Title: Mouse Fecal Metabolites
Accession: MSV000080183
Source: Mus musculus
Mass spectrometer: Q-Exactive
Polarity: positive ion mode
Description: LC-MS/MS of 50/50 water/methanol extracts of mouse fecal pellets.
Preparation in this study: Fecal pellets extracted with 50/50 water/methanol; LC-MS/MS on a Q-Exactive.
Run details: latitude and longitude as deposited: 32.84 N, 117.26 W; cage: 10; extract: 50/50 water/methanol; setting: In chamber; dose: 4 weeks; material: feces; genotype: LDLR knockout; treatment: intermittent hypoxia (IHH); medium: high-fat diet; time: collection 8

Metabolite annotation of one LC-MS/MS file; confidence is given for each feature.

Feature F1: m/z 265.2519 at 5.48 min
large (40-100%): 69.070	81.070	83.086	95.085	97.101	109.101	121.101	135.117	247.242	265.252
Main product ions: 95.085 C7H11+, 83.086 C6H11+, 69.070 C5H9+. Composition C18H33O+; not identified further. Likely class: Fatty Acyls. Confidence 1.00.

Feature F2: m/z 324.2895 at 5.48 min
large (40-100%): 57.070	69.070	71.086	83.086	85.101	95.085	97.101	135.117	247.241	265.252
Assigned ions: 247.241 C18H31+, 83.086 C6H11+, 71.086 C5H11+, 57.070 C4H9+. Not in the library, but it fragments like FA 18:1 amide offset by +42.0106 = +C2H2O. (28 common, 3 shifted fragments) Likely C20H37NO2, observed as [M+H]+. Suggests an acetyl group added. The scaffold is a hypothesis.

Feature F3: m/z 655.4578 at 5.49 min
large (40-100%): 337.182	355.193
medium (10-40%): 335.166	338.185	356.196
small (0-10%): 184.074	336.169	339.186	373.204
Unknown.

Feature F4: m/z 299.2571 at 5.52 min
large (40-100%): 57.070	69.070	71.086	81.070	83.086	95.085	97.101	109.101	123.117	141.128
Assigned ions: 71.086 C5H11+, 57.070 C4H9+. Composition C18H35O3+; not identified further. Likely class: Fatty Acyls. Confidence 1.00.

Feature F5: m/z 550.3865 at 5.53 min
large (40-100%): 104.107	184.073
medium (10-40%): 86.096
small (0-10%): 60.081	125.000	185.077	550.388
lysophosphatidylcholine; LPC 20:1; C28H56NO7P; [M+H]+.

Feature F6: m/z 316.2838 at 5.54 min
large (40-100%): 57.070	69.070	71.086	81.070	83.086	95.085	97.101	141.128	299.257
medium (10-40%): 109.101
Main product ions: 299.257 C18H35O3+, 97.101 C7H13+, 95.085 C7H11+, 81.070 C6H9+, 71.086 C5H11+, 57.070 C4H9+. Level 3: related to the [M+NH4]+ ion of Neodihydroprotolichesterinic acid, CC1C(=O)OC(CCCCCCCCCC(C)(C)C)C1C(=O)O, with -CO (-27.9949 Da). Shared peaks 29, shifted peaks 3. Formula C18H34O3, [M+NH4]+. The formula is firmer than the structure.

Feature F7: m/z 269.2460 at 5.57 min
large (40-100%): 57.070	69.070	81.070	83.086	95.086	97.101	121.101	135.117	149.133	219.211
Peaks explained: 97.101 C7H13+, 95.086 C7H11+, 83.086 C6H11+, 81.070 C6H9+, 69.070 C5H9+, 57.070 C4H9+. Composition C17H33O2+; not identified further. Likely class: Fatty Acyls. Confidence 1.00.
Ranked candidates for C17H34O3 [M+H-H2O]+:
0.07 methyl 7-hydroxyhexadecanoate, CCCCCCCCCC(O)CCCCCC(=O)OC
0.07 methyl 10-hydroxyhexadecanoate, CCCCCCC(O)CCCCCCCCC(=O)OC
0.06 methyl 8-hydroxyhexadecanoate, CCCCCCCCC(O)CCCCCCC(=O)OC
0.05 methyl 6-hydroxyhexadecanoate, CCCCCCCCCCC(O)CCCCC(=O)OC
0.03 methyl 9-hydroxyhexadecanoate, CCCCCCCC(O)CCCCCCCC(=O)OC
0.72 other

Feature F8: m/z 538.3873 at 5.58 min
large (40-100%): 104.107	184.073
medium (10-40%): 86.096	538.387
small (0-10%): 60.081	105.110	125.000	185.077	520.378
Fragments: 184.073 C5H15NO4P+, 104.107 C5H14NO+, 86.096 C5H12N+. lysophosphatidylcholine; LPC 19:0; C27H56NO7P; [M+H]+.

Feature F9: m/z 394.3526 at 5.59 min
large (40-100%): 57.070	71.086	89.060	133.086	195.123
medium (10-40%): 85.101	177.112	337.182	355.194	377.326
Assigned ions: 195.123 C8H19O5+, 71.086 C5H11+, 57.070 C4H9+. Ion C21H48NO5+, likely [M+NH4]+ of C21H44O5; structure open. Likely class: Organooxygen compounds. Confidence 0.99.
Ranked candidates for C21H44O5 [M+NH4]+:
0.30 2-[2-[2-(2-tridecoxyethoxy)ethoxy]ethoxy]ethanol, CCCCCCCCCCCCCOCCOCCOCCOCCO
0.05 2-[2-[2-[2-(11-methyldodecoxy)ethoxy]ethoxy]ethoxy]ethanol, CC(C)CCCCCCCCCCOCCOCCOCCOCCO
0.65 other

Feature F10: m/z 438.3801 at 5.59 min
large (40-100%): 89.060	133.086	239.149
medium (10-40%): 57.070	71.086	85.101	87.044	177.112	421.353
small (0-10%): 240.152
Main product ions: 239.149 C10H23O6+, 85.101 C6H13+, 71.086 C5H11+, 57.070 C4H9+. Ion C23H52NO6+, likely [M+NH4]+ of C23H48O6; structure open. Likely class: Organooxygen compounds. Confidence 0.95.
Ranked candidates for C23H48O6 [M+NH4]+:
0.49 2-[2-[2-[2-(2-tridecoxyethoxy)ethoxy]ethoxy]ethoxy]ethanol, CCCCCCCCCCCCCOCCOCCOCCOCCOCCO
0.51 other

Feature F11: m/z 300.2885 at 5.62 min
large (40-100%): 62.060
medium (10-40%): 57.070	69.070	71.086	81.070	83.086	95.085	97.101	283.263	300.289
Assigned ions: 283.263 C18H35O2+, 95.085 C7H11+, 71.086 C5H11+, 69.070 C5H9+, 62.060 C2H8NO+, 57.070 C4H9+. Lipid: NAE 16:0 (C18H37NO2, [M+H]+).

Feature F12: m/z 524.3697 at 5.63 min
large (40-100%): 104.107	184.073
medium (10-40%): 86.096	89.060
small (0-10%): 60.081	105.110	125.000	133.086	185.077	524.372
Peaks explained: 184.073 C5H15NO4P+, 104.107 C5H14NO+, 86.096 C5H12N+. [M+H]+ of LPC 18:0, C26H54NO7P (rule-based lipid annotation).

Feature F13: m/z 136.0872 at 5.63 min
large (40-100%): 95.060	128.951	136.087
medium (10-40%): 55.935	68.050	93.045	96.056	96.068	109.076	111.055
Fragment formulas: 109.076 C6H9N2+, 96.056 C4H6N3+, 95.060 C5H7N2+, 93.045 C5H5N2+. Composition C7H10N3+; not identified further. Confidence 0.99.

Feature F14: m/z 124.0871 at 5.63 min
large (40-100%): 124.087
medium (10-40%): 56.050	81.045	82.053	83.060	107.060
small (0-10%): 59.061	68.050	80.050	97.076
Peaks explained: 83.060 C4H7N2+, 81.045 C4H5N2+. Composition C6H10N3+; not identified further. Confidence 1.00.

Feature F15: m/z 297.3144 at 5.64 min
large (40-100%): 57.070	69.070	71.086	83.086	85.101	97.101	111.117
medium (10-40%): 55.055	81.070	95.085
Peaks explained: 83.086 C6H11+, 69.070 C5H9+, 57.070 C4H9+. Composition C20H41O+; not identified further. Confidence 1.00.
Ranked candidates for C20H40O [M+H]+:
0.30 phytol, CC(=CCO)CCCC(C)CCCC(C)CCCC(C)C
0.70 other

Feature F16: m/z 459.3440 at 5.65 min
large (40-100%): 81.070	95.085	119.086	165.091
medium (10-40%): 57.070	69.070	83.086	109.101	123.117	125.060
Assigned ions: 165.091 C10H13O2+, 119.086 C9H11+, 95.085 C7H11+, 81.070 C6H9+. Composition C29H47O4+; not identified further. Likely class: Prenol lipids. Confidence 1.00.
Ranked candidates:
0.07 Cc1c(C)c2c(c(C=O)c1O)CCC(C)(C(=O)CCC(C)CCCC(C)CCCC(C)C)O2 as [M+H]+
0.04 CC1=C(C)C(=O)C(CCC(C)(O)CCCC(C)CCCC(C)CCCC(C)C(=O)O)=C(C)C1=O as [M+H-H2O]+
0.89 other

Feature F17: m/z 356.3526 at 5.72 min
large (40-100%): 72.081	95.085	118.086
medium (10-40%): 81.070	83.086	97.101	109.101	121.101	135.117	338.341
Fragments: 338.341 C22H44NO+, 118.086 C5H12NO2+, 95.085 C7H11+, 83.086 C6H11+, 81.070 C6H9+, 72.081 C4H10N+. Ion C22H46NO2+, likely [M+H]+ of C22H45NO2; structure open. Confidence 0.90.

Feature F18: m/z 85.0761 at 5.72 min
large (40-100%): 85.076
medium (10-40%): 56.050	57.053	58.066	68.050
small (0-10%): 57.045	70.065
Peaks explained: 68.050 C4H6N+, 58.066 C3H8N+, 57.045 C2H5N2+, 56.050 C3H6N+. Composition C4H9N2+; not identified further. Confidence 0.92.

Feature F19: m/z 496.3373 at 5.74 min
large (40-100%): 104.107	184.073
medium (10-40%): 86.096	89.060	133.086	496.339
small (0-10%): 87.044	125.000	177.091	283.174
Assigned ions: 184.073 C5H15NO4P+, 177.091 C11H13O2+, 125.000 C2H6O4P+, 104.107 C5H14NO+, 87.044 C4H7O2+, 86.096 C5H12N+. Level 3: LPC 16:0 | C24H50NO7P | [M+H]+. The spectrum gives chain length, not branching or attachment site.

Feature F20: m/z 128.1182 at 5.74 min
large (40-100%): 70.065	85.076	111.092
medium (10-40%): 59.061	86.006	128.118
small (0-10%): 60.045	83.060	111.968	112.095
Main product ions: 111.092 C6H11N2+, 85.076 C4H9N2+, 70.065 C4H8N+. Composition C6H14N3+; not identified further. Confidence 1.00.
Ranked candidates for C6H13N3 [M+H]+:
0.10 2-(2-methyl-4,5-dihydroimidazol-1-yl)ethanamine, CC1=NCCN1CCN
0.90 other

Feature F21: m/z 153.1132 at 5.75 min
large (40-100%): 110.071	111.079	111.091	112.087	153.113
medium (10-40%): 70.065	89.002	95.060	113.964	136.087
Peaks explained: 112.087 C5H10N3+, 111.091 C6H11N2+, 110.071 C5H8N3+, 70.065 C4H8N+. Composition C7H13N4+; not identified further. Confidence 1.00.

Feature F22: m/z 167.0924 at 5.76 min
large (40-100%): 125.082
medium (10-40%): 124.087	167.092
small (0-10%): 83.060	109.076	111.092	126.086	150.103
Fragments: 125.082 C5H9N4+, 124.087 C6H10N3+, 109.076 C6H9N2+. Ion C7H11N4O+, likely [M+H]+ of C7H10N4O; structure open. Likely class: Organonitrogen compounds. Confidence 0.95.
Ranked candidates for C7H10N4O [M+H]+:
0.06 CC(=O)Nc1nc(C)nc(C)n1 (in silico)
0.05 CC(=O)Nc1nnc(C)c(C)n1 (in silico)
0.04 N-[6-(methylamino)pyrimidin-4-yl]acetamide, CNc1cc(NC(C)=O)ncn1
0.85 other

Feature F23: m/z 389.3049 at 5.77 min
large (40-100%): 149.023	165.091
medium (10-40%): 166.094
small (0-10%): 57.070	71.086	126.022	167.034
Peaks explained: 165.091 C10H13O2+, 149.023 C8H5O3+, 71.086 C5H11+, 57.070 C4H9+. Ion C25H41O3+, likely [M+H]+ of C25H40O3; structure open. Confidence 0.90.
Ranked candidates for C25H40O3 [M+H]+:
0.45 CC(=O)C(C)CCCC(C)CCCC1(C)CCc2c(C)c(O)c(C)c(C)c2O1
0.04 CCCCCCCCCCC1(C)CCc2c(C)c(OC(C)=O)c(C)c(C)c2O1
0.03 Cc1c(C)c2c(c(C)c1O)CCC(C)(CCCC(C)CCCC(C)CC=O)O2 (in silico)
0.48 other

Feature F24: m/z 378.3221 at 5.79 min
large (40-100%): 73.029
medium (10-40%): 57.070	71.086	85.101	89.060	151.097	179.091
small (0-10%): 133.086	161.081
Fragments: 151.097 C6H15O4+, 73.029 C3H5O2+, 57.070 C4H9+. Ion C20H44NO5+, likely [M+NH4]+ of C20H40O5; structure open. Confidence 0.97.
Ranked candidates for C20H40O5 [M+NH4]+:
0.17 CCCCCCCCCCCCCOCCOCCOCCOC=O (in silico)
0.83 other

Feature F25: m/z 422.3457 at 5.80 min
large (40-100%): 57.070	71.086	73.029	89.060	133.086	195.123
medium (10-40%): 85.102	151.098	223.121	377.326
Main product ions: 377.326 C21H45O5+, 195.123 C8H19O5+, 85.102 C6H13+, 73.029 C3H5O2+, 71.086 C5H11+, 57.070 C4H9+. Ion C22H48NO6+, likely [M+NH4]+ of C22H44O6; structure open. Likely class: Carboxylic acids and derivatives. Confidence 0.94.
Ranked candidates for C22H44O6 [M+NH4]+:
0.20 CCCCCCCCCCCCCOCCOCCOCCOCCOC=O (in silico)
0.80 other

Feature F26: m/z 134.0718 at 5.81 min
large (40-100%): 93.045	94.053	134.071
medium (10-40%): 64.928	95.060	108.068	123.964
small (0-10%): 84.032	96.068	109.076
Composition C7H8N3+; not identified further. Confidence 1.00.

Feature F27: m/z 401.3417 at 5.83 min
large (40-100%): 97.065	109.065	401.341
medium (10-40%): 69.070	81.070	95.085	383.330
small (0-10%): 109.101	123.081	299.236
Assigned ions: 383.330 C27H43O+, 109.065 C7H9O+, 97.065 C6H9O+, 95.085 C7H11+, 81.070 C6H9+, 69.070 C5H9+. Composition C27H45O2+; not identified further. Likely class: Steroids and steroid derivatives. Confidence 1.00.

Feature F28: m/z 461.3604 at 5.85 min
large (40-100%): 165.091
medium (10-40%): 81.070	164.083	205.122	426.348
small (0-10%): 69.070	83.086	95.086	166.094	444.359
Assigned ions: 205.122 C13H17O2+, 165.091 C10H13O2+, 95.086 C7H11+, 83.086 C6H11+, 81.070 C6H9+, 69.070 C5H9+. Ion C29H49O4+, likely [M+H]+ of C29H48O4; structure open. Likely class: Prenol lipids. Confidence 0.91.
Ranked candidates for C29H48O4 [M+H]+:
0.43 13'-carboxy-alpha-tocopherol, Cc1c(C)c2c(c(C)c1O)CCC(C)(CCCC(C)CCCC(C)CCCC(C)C(=O)O)O2
0.57 other

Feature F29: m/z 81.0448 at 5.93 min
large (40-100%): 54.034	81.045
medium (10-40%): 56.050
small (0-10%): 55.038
Ion C4H5N2+, likely [M+H]+ of C4H4N2; structure open. Confidence 0.98.
Ranked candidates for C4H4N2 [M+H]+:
0.32 Pyrazine, c1cnccn1
0.26 Pyrimidine, c1cncnc1
0.06 Pyridazine, c1ccnnc1
0.36 other

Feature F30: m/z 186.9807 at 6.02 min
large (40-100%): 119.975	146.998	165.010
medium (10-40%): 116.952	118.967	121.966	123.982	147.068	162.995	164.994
Unassigned.

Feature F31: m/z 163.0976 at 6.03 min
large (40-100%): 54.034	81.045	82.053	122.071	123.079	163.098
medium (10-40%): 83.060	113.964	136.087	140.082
Assigned ions: 122.071 C6H8N3+, 81.045 C4H5N2+, 54.034 C3H4N+. Composition C8H11N4+; not identified further. Confidence 1.00.

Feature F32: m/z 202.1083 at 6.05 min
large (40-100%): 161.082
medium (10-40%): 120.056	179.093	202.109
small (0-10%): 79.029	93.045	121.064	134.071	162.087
Fragment formulas: 161.082 C8H9N4+, 134.071 C7H8N3+, 120.056 C6H6N3+, 93.045 C5H5N2+. Composition C10H12N5+; not identified further. Confidence 0.99.

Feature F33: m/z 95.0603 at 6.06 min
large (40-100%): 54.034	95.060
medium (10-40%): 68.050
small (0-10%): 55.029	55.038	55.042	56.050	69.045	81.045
Peaks explained: 81.045 C4H5N2+, 68.050 C4H6N+, 54.034 C3H4N+. Composition C5H7N2+; not identified further. Confidence 0.92.

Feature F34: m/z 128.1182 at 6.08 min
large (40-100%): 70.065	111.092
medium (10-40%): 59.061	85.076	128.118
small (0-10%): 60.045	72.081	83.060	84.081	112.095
Composition C6H14N3+; not identified further. Confidence 1.00.
Ranked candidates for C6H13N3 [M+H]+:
0.10 2-(2-methyl-4,5-dihydroimidazol-1-yl)ethanamine, CC1=NCCN1CCN
0.90 other

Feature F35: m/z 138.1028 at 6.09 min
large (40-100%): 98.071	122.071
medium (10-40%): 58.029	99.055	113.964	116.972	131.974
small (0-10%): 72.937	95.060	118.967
Fragment formulas: 122.071 C6H8N3+, 98.071 C4H8N3+. Composition C7H12N3+; not identified further. Confidence 0.90.

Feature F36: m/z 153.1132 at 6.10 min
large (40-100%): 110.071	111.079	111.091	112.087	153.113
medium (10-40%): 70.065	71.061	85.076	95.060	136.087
Fragments: 136.087 C7H10N3+, 112.087 C5H10N3+, 111.091 C6H11N2+, 110.071 C5H8N3+, 95.060 C5H7N2+, 70.065 C4H8N+. Composition C7H13N4+; not identified further. Confidence 0.98.

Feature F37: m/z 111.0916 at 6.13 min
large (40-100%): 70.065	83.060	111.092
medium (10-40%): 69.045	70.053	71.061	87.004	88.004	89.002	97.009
Composition C6H11N2+; not identified further. Confidence 1.00.

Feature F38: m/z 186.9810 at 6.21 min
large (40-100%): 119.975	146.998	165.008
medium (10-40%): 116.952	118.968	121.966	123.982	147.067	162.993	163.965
No confident match or formula.
